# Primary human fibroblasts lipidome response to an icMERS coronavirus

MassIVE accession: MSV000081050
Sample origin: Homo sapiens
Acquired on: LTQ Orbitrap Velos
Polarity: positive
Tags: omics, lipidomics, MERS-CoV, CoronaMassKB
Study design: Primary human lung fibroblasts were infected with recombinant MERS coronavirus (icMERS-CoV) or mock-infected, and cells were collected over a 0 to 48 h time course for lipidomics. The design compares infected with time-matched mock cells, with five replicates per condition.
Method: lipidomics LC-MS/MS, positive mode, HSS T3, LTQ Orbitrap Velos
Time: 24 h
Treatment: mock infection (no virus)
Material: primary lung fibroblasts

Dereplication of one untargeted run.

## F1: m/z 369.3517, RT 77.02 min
  95.085 4 [C7H11+]
  97.101 2 [C7H13+]
  107.086 1 [C8H11+]
  109.101 5 [C8H13+]
  111.117 2 [C8H15+]
  119.086 1 [C9H11+]
  121.101 2 [C9H13+]
  123.117 3 [C9H15+]
  133.101 2 [C10H13+]
  135.117 8 [C10H15+]
  137.133 2 [C10H17+]
  147.117 12 [C11H15+]
  149.133 5 [C11H17+]
  161.133 13 [C12H17+]
  163.148 3 [C12H19+]
  175.148 5 [C13H19+]
  177.164 2 [C13H21+]
  179.180 2 [C13H23+]
  189.164 4 [C14H21+]
  193.196 2 [C14H25+]
  201.164 3 [C15H21+]
  203.180 4 [C15H23+]
  205.196 2 [C15H25+]
  215.180 5 [C16H23+]
  217.195 2 [C16H25+]
  219.211 2 [C16H27+]
  229.195 3 [C17H25+]
  233.227 4 [C17H29+]
  243.211 7 [C18H27+]
  245.228 1
  247.243 3 [C18H31+]
  257.227 4 [C19H29+]
  259.243 5 [C19H31+]
  273.258 4 [C20H33+ loss of C7H12]
  287.274 4 [C21H35+ loss of C6H10]
  369.352 100 [C27H45+ (precursor)]
Assignment: Composition C27H45+; not identified further. (p = 1.00)

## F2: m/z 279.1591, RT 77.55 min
  91.919 9
  120.131 8
  149.024 100 [C8H5O3+]
  154.097 8
  183.198 9
  183.970 10
  235.925 8
Assignment: Ion C16H23O4+, likely [M+H]+ of C16H22O4; structure open. (p = 0.92).
Structure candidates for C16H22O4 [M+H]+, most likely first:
Octyl hydrogen phthalate, CCCCCCCCOC(=O)c1ccccc1C(=O)O 0.27
Diisobutyl phthalate, CC(C)COC(=O)c1ccccc1C(=O)OCC(C)C 0.06
Dibutyl phthalate, CCCCOC(=O)c1ccccc1C(=O)OCCCC 0.05
not listed 0.62

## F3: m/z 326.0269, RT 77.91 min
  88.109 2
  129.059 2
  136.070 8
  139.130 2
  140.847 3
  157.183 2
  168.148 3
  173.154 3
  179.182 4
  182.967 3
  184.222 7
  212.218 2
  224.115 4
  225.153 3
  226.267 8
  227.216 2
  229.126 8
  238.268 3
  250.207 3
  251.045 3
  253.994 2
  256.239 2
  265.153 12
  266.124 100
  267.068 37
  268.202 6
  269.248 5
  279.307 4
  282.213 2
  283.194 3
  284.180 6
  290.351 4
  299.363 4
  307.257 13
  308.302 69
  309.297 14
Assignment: Unknown.

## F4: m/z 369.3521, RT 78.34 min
  95.085 4 [C7H11+]
  97.101 2 [C7H13+]
  107.086 2 [C8H11+]
  109.101 6 [C8H13+]
  111.117 1 [C8H15+]
  121.101 3 [C9H13+]
  123.117 3 [C9H15+]
  133.102 2 [C10H13+]
  135.117 9 [C10H15+]
  137.133 1 [C10H17+]
  147.117 12 [C11H15+]
  149.133 6 [C11H17+]
  151.148 1 [C11H19+]
  161.133 14 [C12H17+]
  163.148 3 [C12H19+]
  165.164 1 [C12H21+]
  175.148 6 [C13H19+]
  179.180 2 [C13H23+]
  189.164 5 [C14H21+]
  201.164 2 [C15H21+]
  203.180 4 [C15H23+]
  205.196 2 [C15H25+]
  215.180 5 [C16H23+]
  217.195 3 [C16H25+]
  219.211 2 [C16H27+]
  229.196 4 [C17H25+]
  233.227 5 [C17H29+]
  243.211 6 [C18H27+]
  245.227 1 [C18H29+]
  247.243 2 [C18H31+]
  257.227 5 [C19H29+]
  259.243 6 [C19H31+]
  273.258 3 [C20H33+ loss of C7H12]
  287.274 5 [C21H35+ loss of C6H10]
  327.078 1
  369.352 100 [C27H45+ (precursor)]
Assignment: Composition C27H45+; not identified further. (p = 1.00)

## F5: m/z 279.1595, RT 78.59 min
  109.102 14 [C8H13+]
  123.080 9 [C8H11O+]
  134.902 8
  149.024 100 [C8H5O3+]
  160.823 9
  164.948 8
  219.056 10
  228.872 8
  252.866 9
  261.059 16
Assignment: Ion C16H23O4+, likely [M+H]+ of C16H22O4; structure open. (p = 0.98).
Structure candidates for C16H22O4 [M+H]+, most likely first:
Dibutyl phthalate, CCCCOC(=O)c1ccccc1C(=O)OCCCC 0.35
Octyl hydrogen phthalate, CCCCCCCCOC(=O)c1ccccc1C(=O)O 0.03
Diisobutyl phthalate, CC(C)COC(=O)c1ccccc1C(=O)OCC(C)C 0.03
not listed 0.59

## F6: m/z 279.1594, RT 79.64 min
  106.868 7
  109.101 10 [C8H13+]
  121.117 8
  122.937 8
  149.024 100 [C8H5O3+]
  149.131 8
  194.967 8
  202.923 8
  240.031 7
  257.325 10
  261.058 19
Assignment: Ion C16H23O4+, likely [M+H]+ of C16H22O4; structure open. (p = 0.96).
Structure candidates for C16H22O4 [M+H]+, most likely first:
Dibutyl phthalate, CCCCOC(=O)c1ccccc1C(=O)OCCCC 0.30
Diisobutyl phthalate, CC(C)COC(=O)c1ccccc1C(=O)OCC(C)C 0.04
Octyl hydrogen phthalate, CCCCCCCCOC(=O)c1ccccc1C(=O)O 0.04
not listed 0.62

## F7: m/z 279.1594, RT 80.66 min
  97.063 7
  109.101 8 [C8H13+]
  149.023 100 [C8H5O3+]
  153.978 6
  201.047 28
  207.958 11
  236.853 7
  261.059 16
  261.200 8
  269.865 7
Assignment: Ion C16H23O4+, likely [M+H]+ of C16H22O4; structure open. (p = 0.96).
Structure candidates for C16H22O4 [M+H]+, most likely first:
Dibutyl phthalate, CCCCOC(=O)c1ccccc1C(=O)OCCCC 0.30
Diisobutyl phthalate, CC(C)COC(=O)c1ccccc1C(=O)OCC(C)C 0.04
Octyl hydrogen phthalate, CCCCCCCCOC(=O)c1ccccc1C(=O)O 0.04
not listed 0.62

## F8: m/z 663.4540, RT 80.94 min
  383.142 1 [C22H24O4P+]
  439.204 13 [C26H32O4P+]
  495.266 100 [C30H40O4P+]
  551.330 71 [C34H48O4P+]
  607.393 19 [C38H56O4P+ loss of C4H8]
  663.458 2 [C42H64O4P+ (precursor)]
Assignment: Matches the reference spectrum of Tris(2,4-di-tert-butylphenyl)phosphate. Formula C42H63O4P, ion [M+H]+, structure CC(C)(C)c1ccc(OP(=O)(Oc2ccc(C(C)(C)C)cc2C(C)(C)C)Oc2ccc(C(C)(C)C)cc2C(C)(C)C)c(C(C)(C)C)c1.

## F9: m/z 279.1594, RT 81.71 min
  93.100 10
  95.085 20 [C7H11+]
  103.087 9
  149.024 100 [C8H5O3+]
  149.132 8 [C11H17+]
  169.881 8
  201.047 30
  205.223 8
  219.055 14
  261.060 24
Assignment: Ion C16H23O4+, likely [M+H]+ of C16H22O4; structure open. (p = 0.96).
Structure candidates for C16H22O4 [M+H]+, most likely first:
Dibutyl phthalate, CCCCOC(=O)c1ccccc1C(=O)OCCCC 0.35
Octyl hydrogen phthalate, CCCCCCCCOC(=O)c1ccccc1C(=O)O 0.04
Diisobutyl phthalate, CC(C)COC(=O)c1ccccc1C(=O)OCC(C)C 0.04
not listed 0.57

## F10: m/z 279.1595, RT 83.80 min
  97.065 10 [C6H9O+]
  133.923 10
  135.118 10 [C10H15+]
  135.896 9
  149.024 100 [C8H5O3+]
  245.131 8
  261.938 9
  263.817 10
  265.176 10
  269.781 9
Assignment: Ion C16H23O4+, likely [M+H]+ of C16H22O4; structure open. (p = 0.96).
Structure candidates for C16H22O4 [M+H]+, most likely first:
Dibutyl phthalate, CCCCOC(=O)c1ccccc1C(=O)OCCCC 0.30
Diisobutyl phthalate, CC(C)COC(=O)c1ccccc1C(=O)OCC(C)C 0.05
Octyl hydrogen phthalate, CCCCCCCCOC(=O)c1ccccc1C(=O)O 0.04
not listed 0.61

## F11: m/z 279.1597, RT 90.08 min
  95.085 11 [C7H11+]
  108.016 9
  149.024 100 [C8H5O3+]
  149.134 13
  149.836 10
  182.221 8
  201.047 17
  222.207 11
  244.723 10
Assignment: Ion C16H23O4+, likely [M+H]+ of C16H22O4; structure open. (p = 0.96).
Structure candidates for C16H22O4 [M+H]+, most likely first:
Dibutyl phthalate, CCCCOC(=O)c1ccccc1C(=O)OCCCC 0.30
Diisobutyl phthalate, CC(C)COC(=O)c1ccccc1C(=O)OCC(C)C 0.04
Octyl hydrogen phthalate, CCCCCCCCOC(=O)c1ccccc1C(=O)O 0.03
not listed 0.63
